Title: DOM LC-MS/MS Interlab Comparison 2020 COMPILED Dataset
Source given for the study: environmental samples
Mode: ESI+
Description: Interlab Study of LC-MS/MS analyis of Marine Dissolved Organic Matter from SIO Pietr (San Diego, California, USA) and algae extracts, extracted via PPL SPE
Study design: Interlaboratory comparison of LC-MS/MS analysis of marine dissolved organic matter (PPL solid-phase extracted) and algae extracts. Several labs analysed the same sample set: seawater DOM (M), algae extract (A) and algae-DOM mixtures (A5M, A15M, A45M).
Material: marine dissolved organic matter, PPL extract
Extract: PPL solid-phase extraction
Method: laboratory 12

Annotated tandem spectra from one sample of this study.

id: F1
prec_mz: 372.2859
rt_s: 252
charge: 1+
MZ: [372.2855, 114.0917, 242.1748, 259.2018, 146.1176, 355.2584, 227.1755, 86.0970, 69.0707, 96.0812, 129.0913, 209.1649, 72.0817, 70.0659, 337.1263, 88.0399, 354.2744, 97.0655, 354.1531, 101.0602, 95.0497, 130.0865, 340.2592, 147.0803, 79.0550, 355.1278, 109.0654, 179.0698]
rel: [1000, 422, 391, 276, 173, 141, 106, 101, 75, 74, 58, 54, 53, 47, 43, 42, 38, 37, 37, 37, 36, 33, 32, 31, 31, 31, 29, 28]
annotation: ["precursor", "C6H12NO+", null, "C13H27N2O3+", "C7H16NO2+", null, "C12H23N2O2+", "C5H12N+", "C5H9+", "C6H10N+", "C7H13O2+", "C12H21N2O+", "C4H10N+", "C4H8N+", null, "C3H6NO2+", null, "C6H9O+", null, "C5H9O2+", "C6H7O+", "C6H12NO2+", null, "C10H11O+", "C6H7+", null, "C7H9O+", null]
Call: Ion C19H38N3O4+, likely [M+H]+ of C19H37N3O4; structure open.

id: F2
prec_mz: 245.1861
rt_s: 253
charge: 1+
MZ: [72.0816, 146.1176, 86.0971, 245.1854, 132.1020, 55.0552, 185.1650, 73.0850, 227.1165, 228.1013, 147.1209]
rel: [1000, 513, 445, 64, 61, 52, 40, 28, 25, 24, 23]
annotation: ["C4H10N+", "C7H16NO2+ (loss of C5H9NO)", "C5H12N+", "precursor", "C6H14NO2+", "C4H7+", "C10H21N2O+ (loss of C2H4O2)", null, null, null, null]
Call: Ion C12H25N2O3+, likely [M+H]+ of C12H24N2O3; structure open.

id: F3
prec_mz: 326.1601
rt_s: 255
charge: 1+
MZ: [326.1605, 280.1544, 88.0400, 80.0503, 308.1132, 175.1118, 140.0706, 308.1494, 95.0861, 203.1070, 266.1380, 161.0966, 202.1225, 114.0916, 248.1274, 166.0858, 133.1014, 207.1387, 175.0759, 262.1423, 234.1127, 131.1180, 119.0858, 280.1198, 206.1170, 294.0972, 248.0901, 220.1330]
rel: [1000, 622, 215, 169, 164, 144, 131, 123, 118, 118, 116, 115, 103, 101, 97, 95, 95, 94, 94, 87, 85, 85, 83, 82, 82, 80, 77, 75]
annotation: ["precursor", "C15H22NO4+ (loss of CH2O2)", "C3H6NO2+", "C5H6N+", null, "C12H15O+", "C7H10NO2+", "C16H22NO5+ (loss of H2O)", "C7H11+", "C13H15O2+", null, "C11H13O+", "C13H16NO+", "C6H12NO+", null, null, null, "C13H19O2+", "C11H11O2+", null, "C13H16NO3+ (loss of C3H8O3)", null, "C9H11+", "C14H18NO5+ (loss of C2H6O)", null, null, null, "C13H18NO2+"]
Call: Ion C16H24NO6+, likely [M+H]+ of C16H23NO6; structure open.
Ranked candidates for C16H23NO6 [M+H]+: COC(=O)CC1C(C(C)=CC=CC(C)C(=O)O)CNC1C(=O)O (in silico) (0.09); CC(=CC=CC(C)(C)C(=O)O)C1CNC(C(=O)O)C1CC(=O)O (0.06); COC(=O)C(C)C=CC=C(C)C1CNC(C(=O)O)C1CC(=O)O (in silico) (0.03); not listed (0.82)

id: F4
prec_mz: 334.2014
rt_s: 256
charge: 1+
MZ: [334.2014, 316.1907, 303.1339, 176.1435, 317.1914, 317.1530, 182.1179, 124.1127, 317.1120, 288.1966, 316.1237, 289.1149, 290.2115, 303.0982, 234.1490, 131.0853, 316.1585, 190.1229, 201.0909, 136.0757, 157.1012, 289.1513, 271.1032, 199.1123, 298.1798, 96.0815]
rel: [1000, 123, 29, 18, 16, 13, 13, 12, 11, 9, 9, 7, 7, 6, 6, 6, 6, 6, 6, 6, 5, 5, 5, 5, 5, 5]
annotation: ["precursor", "C19H26NO3+ (loss of H2O)", null, "C12H18N+", null, null, "C10H16NO2+", "C8H14N+", null, "C18H26NO2+ (loss of CH2O2)", null, null, "C18H28NO2+ (loss of CO2)", null, "C14H20NO2+", "C10H11+", null, "C12H16NO+", "C13H13O2+", "C8H10NO+", "C12H13+", null, null, "C14H15O+", null, "C6H10N+"]
Call: Ion C19H28NO4+, likely [M+H]+ of C19H27NO4; structure open.
Ranked candidates for C19H27NO4 [M+H]+: Drotebanol, COc1ccc2c(c1OC)C13CCN(C)C(C2)C1(O)CCC(O)C3 (0.50); not listed (0.50)

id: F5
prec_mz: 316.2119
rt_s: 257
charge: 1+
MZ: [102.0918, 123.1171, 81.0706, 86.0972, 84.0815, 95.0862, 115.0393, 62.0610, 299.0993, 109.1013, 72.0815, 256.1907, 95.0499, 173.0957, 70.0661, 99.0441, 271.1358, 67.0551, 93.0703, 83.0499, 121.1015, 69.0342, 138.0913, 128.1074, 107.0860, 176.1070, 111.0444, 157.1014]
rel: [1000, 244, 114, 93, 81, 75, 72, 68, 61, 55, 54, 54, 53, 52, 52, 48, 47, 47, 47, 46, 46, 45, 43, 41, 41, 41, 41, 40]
annotation: ["C5H12NO+", "C9H15+", "C6H9+", "C5H12N+", "C5H10N+", "C7H11+", "C5H7O3+", "C2H8NO+", null, "C8H13+", "C4H10N+", "C14H26NO3+ (loss of C2H4O2)", "C6H7O+", "C12H13O+", "C4H8N+", "C5H7O2+", null, "C5H7+", "C7H9+", "C5H7O+", null, "C4H5O+", "C8H12NO+", "C7H14NO+", "C8H11+", null, "C6H7O2+", "C12H13+"]
Call: Ion C16H30NO5+, likely [M+H]+ of C16H29NO5; structure open.
Ranked candidates for C16H29NO5 [M+H]+: COC(=O)CCC(=O)OCCN1C(C)(C)CC(O)CC1(C)C (0.10); CC1(C)CC(OC(=O)CCCC(=O)O)CC(C)(C)N1CCO (in silico) (0.04); COC(=O)CCC(=O)OC1CC(C)(C)N(CCO)C(C)(C)C1 (in silico) (0.04); not listed (0.82)

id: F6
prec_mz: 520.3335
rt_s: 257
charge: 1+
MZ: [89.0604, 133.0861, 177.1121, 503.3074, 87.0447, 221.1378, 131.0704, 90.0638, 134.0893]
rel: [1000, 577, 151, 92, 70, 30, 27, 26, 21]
annotation: ["C4H9O2+ (*CCOCCO)", null, "C8H17O4+ (*CCOCCOCCOCCO)", "C22H47O12+ (loss of NH3)", "C4H7O2+", null, "C6H11O3+", null, null]
Call: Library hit: undecaethylene glycol; C22H46O12; [M+NH4]+; OCCOCCOCCOCCOCCOCCOCCOCCOCCOCCOCCO.

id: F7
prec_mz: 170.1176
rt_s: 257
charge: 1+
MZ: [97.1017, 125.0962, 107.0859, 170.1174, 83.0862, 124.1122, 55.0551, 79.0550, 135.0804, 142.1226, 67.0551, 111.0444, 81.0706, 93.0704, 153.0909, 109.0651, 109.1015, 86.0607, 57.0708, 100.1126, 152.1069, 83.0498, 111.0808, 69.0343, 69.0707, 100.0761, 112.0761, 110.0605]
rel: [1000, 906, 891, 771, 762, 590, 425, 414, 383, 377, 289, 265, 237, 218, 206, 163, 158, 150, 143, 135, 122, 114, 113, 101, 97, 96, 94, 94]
annotation: ["C7H13+ (loss of C2H3NO2)", "C8H13O+ (loss of CH3NO)", "C8H11+ (loss of CH5NO2)", "precursor", "C6H11+ (loss of C3H5NO2)", "C8H14N+ (loss of CH2O2)", "C4H7+", "C6H7+ (loss of C3H9NO2)", "C9H11O+ (loss of H2O + NH3)", "C8H16NO+ (loss of CO)", "C5H7+", "C6H7O2+ (loss of C3H9N)", "C6H9+ (loss of C3H7NO2)", "C7H9+ (loss of C2H7NO2)", "C9H13O2+ (loss of NH3)", "C7H9O+ (loss of C2H7NO)", "C8H13+ (loss of CH3NO2)", "C4H8NO+ (loss of C5H8O)", "C4H9+", "C6H14N+ (loss of C3H2O2)", "C9H14NO+ (loss of H2O)", "C5H7O+ (loss of C4H9NO)", "C7H11O+ (loss of C2H5NO)", "C4H5O+", "C5H9+", "C5H10NO+ (loss of C4H6O)", "C6H10NO+ (loss of C3H6O)", "C6H8NO+ (loss of C3H8O)"]
Call: The ion is C9H16NO2+.
Ranked candidates for C9H17NO3 [M+H-H2O]+: 9-amino-9-oxononanoic acid, NC(=O)CCCCCCCC(=O)O (0.10); not listed (0.90)

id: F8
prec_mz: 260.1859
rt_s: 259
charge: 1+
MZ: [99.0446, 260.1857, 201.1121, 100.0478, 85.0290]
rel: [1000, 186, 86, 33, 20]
annotation: ["C5H7O2+", "precursor", "C10H17O4+ (loss of C3H9N)", null, null]
Call: The ion is C13H26NO4+.
Ranked candidates for C13H26NO4 [M]+: [4-carboxy-3-(3-methylbutanoyloxy)butyl]-trimethylazanium, CC(C)CC(=O)OC(CC[N+](C)(C)C)CC(=O)O (0.06); (4-carboxy-3-pentanoyloxybutyl)-trimethylazanium, CCCCC(=O)OC(CC[N+](C)(C)C)CC(=O)O (0.05); not listed (0.89)

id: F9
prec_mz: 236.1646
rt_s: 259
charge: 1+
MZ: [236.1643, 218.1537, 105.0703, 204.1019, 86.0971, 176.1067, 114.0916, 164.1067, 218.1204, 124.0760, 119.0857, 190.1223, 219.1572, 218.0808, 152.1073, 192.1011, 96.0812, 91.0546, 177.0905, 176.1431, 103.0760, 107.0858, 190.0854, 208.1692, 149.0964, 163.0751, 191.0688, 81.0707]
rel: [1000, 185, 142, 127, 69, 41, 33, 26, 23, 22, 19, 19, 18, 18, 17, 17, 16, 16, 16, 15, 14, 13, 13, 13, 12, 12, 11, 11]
annotation: ["precursor", "C14H20NO+ (loss of H2O)", "C8H9+", null, "C5H12N+", "C11H14NO+ (loss of C3H8O)", "C6H12NO+", "C10H14NO+ (loss of C4H8O)", null, "C7H10NO+", "C9H11+", "C12H16NO+ (loss of C2H6O)", null, null, "C9H14NO+ (loss of C5H8O)", null, "C6H10N+", "C7H7+", null, "C12H18N+ (loss of C2H4O2)", "C5H11O2+", "C8H11+", null, null, "C10H13O+ (loss of C4H9NO)", "C10H11O2+ (loss of C4H11N)", null, "C6H9+"]
Call: The ion is C14H22NO2+.

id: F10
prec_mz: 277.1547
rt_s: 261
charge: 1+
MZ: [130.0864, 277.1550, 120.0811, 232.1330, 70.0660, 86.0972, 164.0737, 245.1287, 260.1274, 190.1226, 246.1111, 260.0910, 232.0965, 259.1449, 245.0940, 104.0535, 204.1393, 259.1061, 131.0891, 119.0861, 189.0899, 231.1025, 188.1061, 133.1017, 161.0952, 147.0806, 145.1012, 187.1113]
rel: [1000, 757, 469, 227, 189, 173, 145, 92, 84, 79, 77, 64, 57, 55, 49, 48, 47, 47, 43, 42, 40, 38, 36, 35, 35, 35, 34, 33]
annotation: ["C6H12NO2+", "precursor", "C8H10N+", "C14H18NO2+ (loss of CH3NO)", "C4H8N+", "C5H12N+", null, "C14H17N2O2+ (loss of CH4O)", null, "C12H16NO+ (loss of C3H5NO2)", null, null, null, "C15H19N2O2+ (loss of H2O)", null, null, "C13H18NO+ (loss of C2H3NO2)", null, null, "C9H11+", null, null, null, null, null, null, null, null]
Call: Ion C15H21N2O3+, likely [M+H]+ of C15H20N2O3; structure open. Likely class: Carboxylic acids and derivatives.

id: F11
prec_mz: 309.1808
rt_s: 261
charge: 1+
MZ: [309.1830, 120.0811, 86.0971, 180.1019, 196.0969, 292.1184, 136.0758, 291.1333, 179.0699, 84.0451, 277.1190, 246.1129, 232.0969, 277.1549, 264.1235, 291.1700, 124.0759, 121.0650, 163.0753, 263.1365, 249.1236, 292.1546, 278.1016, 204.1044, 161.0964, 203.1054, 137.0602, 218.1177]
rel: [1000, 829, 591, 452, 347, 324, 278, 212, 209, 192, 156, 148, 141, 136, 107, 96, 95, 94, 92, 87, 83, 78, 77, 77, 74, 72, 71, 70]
annotation: ["precursor", "C8H10N+", "C5H12N+", "C10H14NO2+", "C10H14NO3+", null, "C8H10NO+", null, "C10H11O3+", "C4H6NO+", null, "C14H16NO3+ (loss of C2H9NO)", "C13H14NO3+ (loss of C3H11NO)", "C15H21N2O3+ (loss of CH4O)", "C14H18NO4+ (loss of C2H7N)", null, "C7H10NO+", "C8H9O+", "C10H11O2+", null, "C13H17N2O3+ (loss of C3H8O)", "C16H22NO4+ (loss of NH3)", null, null, "C11H13O+", null, "C8H9O2+", "C13H16NO2+ (loss of C3H9NO2)"]
Call: Ion C16H25N2O4+, likely [M+H]+ of C16H24N2O4; structure open. Likely class: Carboxylic acids and derivatives.

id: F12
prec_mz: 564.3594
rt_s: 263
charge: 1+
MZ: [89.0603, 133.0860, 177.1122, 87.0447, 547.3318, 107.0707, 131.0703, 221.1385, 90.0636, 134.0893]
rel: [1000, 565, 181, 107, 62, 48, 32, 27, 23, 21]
annotation: ["C4H9O2+ (*CCOCCO)", null, "C8H17O4+ (*CCOCCOCCOCCO)", "C4H7O2+", null, null, "C6H11O3+", "C10H21O5+ (*CCOCCOCCOCCOCCO)", null, null]
Call: C24H50O13, seen as [M+NH4]+. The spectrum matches dodecaethylene glycol, OCCOCCOCCOCCOCCOCCOCCOCCOCCOCCOCCOCCO (MSI level 2).

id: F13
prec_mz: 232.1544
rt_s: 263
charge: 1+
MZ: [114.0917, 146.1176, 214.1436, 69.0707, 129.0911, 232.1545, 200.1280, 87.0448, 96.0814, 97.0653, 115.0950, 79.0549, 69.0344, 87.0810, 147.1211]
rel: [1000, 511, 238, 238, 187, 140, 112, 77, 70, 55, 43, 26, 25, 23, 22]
annotation: ["C6H12NO+", "C7H16NO2+ (loss of C4H6O2)", "C11H20NO3+ (loss of H2O)", "C5H9+", "C7H13O2+", "precursor", "C10H18NO3+ (loss of CH4O)", "C4H7O2+", "C6H10N+", "C6H9O+", null, null, null, null, null]
Call: The ion is C11H22NO4+.

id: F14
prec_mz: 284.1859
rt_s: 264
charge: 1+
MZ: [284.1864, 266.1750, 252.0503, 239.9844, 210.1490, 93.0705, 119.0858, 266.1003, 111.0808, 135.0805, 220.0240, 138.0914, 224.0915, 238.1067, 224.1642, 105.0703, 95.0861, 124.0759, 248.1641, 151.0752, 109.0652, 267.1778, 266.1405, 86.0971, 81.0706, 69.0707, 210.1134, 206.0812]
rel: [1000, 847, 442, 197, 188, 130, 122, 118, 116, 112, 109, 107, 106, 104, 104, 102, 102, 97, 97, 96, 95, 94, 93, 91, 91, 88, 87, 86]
annotation: ["precursor", "C15H24NO3+ (loss of H2O)", null, null, "C12H20NO2+ (loss of C3H6O2)", "C7H9+", "C9H11+", null, "C7H11O+", "C9H11O+", null, "C8H12NO+", null, null, null, "C8H9+", "C7H11+", "C7H10NO+", null, "C9H11O2+", "C7H9O+", null, null, "C5H12N+", "C6H9+", "C5H9+", "C11H16NO3+ (loss of C4H10O)", null]
Call: The ion is C15H26NO4+.

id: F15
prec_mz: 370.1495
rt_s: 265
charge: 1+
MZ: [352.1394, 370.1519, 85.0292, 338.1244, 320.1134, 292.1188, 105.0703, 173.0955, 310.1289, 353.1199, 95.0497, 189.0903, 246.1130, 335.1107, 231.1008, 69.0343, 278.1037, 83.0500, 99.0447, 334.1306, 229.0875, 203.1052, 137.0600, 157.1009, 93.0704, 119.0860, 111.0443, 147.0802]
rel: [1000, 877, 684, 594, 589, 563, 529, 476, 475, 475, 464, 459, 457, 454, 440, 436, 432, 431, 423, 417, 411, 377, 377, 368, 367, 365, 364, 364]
annotation: ["C17H22NO7+ (loss of H2O)", "precursor", "C4H5O2+", "C16H20NO7+ (loss of CH4O)", "C16H18NO6+ (loss of CH6O2)", "C15H18NO5+ (loss of C2H6O3)", "C8H9+", null, "C15H20NO6+ (loss of C2H4O2)", null, "C6H7O+", null, "C14H16NO3+", null, null, "C4H5O+", "C14H16NO5+ (loss of C3H8O3)", "C5H7O+", "C5H7O2+", "C17H20NO6+ (loss of 2 H2O)", "C14H13O3+", null, "C8H9O2+", "C12H13+", "C7H9+", "C9H11+", "C6H7O2+", "C10H11O+"]
Call: Ion formula probably C17H24NO8+.

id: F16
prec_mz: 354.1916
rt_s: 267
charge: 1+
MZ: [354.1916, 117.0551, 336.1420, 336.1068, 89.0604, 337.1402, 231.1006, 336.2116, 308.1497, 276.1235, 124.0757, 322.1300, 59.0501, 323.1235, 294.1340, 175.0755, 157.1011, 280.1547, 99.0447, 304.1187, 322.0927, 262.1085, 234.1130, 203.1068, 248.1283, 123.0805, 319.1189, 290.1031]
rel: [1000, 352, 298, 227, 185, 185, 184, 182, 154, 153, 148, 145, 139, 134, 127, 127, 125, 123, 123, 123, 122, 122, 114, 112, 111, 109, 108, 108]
annotation: ["precursor", "C5H9O3+", null, null, "C4H9O2+", null, null, null, "C16H22NO5+ (loss of C2H6O)", "C15H18NO4+ (loss of C3H10O2)", null, null, "C3H7O+", null, "C15H20NO5+ (loss of C3H8O)", "C11H11O2+", "C12H13+", "C15H22NO4+ (loss of C3H6O2)", "C5H7O2+", null, null, null, "C13H16NO3+", "C13H15O2+", "C14H18NO3+", null, null, null]
Call: The ion is C18H28NO6+.

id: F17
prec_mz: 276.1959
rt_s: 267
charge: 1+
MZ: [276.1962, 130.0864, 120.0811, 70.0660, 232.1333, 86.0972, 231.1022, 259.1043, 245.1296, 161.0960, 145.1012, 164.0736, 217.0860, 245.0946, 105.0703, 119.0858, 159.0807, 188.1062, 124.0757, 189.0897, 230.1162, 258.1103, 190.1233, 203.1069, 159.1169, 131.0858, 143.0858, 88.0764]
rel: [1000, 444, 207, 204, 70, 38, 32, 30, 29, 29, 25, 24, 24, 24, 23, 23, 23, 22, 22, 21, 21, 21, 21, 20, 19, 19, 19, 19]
annotation: ["precursor", "C6H12NO2+", "C8H10N+", "C4H8N+", "C14H18NO2+ (loss of C3H8)", "C5H12N+", null, null, null, "C11H13O+", "C11H13+", null, null, null, "C8H9+", "C9H11+", "C11H11O+", null, "C7H10NO+", null, null, null, "C12H16NO+ (loss of C5H10O)", "C13H15O2+ (loss of C4H11N)", "C12H15+", "C10H11+", "C11H11+", "C4H10NO+"]
Call: The ion is C17H26NO2+.

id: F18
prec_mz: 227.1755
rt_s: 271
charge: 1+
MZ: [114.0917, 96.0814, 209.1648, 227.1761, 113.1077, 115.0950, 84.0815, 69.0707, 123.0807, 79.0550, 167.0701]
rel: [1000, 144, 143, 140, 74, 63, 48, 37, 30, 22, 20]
annotation: ["C6H12NO+", "C6H10N+", "C12H21N2O+ (loss of H2O)", "precursor", "C6H13N2+", null, "C5H10N+", null, null, null, null]
Call: The ion is C12H23N2O2+.

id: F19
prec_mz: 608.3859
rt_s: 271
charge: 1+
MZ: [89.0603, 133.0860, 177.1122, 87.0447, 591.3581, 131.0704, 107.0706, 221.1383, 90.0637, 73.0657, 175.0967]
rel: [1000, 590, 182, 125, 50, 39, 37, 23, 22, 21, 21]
annotation: ["C4H9O2+", null, "C8H17O4+", "C4H7O2+", null, null, null, "C10H21O5+", null, "C4H9O+", null]
Call: [M+NH4]+ of C26H54O14. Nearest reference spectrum HO-PEG13-OH, C(COCCOCCOCCOCCOCCOCCOCCOCCOCCO)OCCOCCOCCO; the fit is partial, so an isomer is as likely.

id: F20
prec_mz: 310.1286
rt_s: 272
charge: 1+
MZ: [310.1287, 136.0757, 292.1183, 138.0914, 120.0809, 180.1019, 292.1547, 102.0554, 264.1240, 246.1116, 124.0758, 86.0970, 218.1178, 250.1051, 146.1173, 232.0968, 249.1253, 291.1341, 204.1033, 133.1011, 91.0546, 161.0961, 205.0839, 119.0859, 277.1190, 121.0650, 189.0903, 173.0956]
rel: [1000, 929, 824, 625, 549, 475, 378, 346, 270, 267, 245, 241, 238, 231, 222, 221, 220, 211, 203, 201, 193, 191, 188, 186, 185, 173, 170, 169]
annotation: ["precursor", "C8H10NO+", "C15H18NO5+ (loss of H2O)", "C8H12NO+", "C8H10N+", "C10H14NO2+", null, "C4H8NO2+", "C14H18NO4+ (loss of CH2O2)", null, "C7H10NO+", "C5H12N+", "C13H16NO2+ (loss of C2H4O4)", null, "C7H16NO2+", "C13H14NO3+ (loss of C2H6O3)", null, null, "C12H14NO2+", null, "C7H7+", "C11H13O+", null, "C9H11+", null, "C8H9O+", null, null]
Call: Ion C15H20NO6+, likely [M+H]+ of C15H19NO6; structure open.

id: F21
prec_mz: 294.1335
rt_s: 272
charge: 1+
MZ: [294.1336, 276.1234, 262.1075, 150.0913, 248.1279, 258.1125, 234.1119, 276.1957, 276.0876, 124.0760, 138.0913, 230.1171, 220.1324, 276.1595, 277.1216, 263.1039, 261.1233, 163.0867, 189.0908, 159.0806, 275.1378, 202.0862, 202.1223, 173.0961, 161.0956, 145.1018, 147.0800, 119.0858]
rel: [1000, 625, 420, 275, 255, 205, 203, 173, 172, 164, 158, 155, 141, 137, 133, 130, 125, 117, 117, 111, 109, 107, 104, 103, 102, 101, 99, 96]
annotation: ["precursor", "C15H18NO4+ (loss of H2O)", "C14H16NO4+ (loss of CH4O)", "C9H12NO+", "C14H18NO3+ (loss of CH2O2)", "C15H16NO3+ (loss of 2 H2O)", null, null, null, "C7H10NO+", "C8H12NO+", null, null, null, null, null, null, null, "C12H13O2+", "C11H11O+", null, "C12H12NO2+ (loss of C3H8O3)", null, "C12H13O+", null, "C11H13+", "C10H11O+", "C9H11+"]
Call: The ion is C15H20NO5+.

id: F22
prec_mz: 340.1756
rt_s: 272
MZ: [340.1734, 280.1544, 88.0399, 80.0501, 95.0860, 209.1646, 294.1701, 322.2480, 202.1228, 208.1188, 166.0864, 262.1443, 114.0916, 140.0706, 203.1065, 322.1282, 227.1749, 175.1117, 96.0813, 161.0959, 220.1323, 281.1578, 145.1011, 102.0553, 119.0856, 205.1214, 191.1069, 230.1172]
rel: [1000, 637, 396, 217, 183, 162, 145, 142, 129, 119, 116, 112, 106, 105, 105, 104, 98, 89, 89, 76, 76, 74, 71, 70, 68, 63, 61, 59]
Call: No annotation.
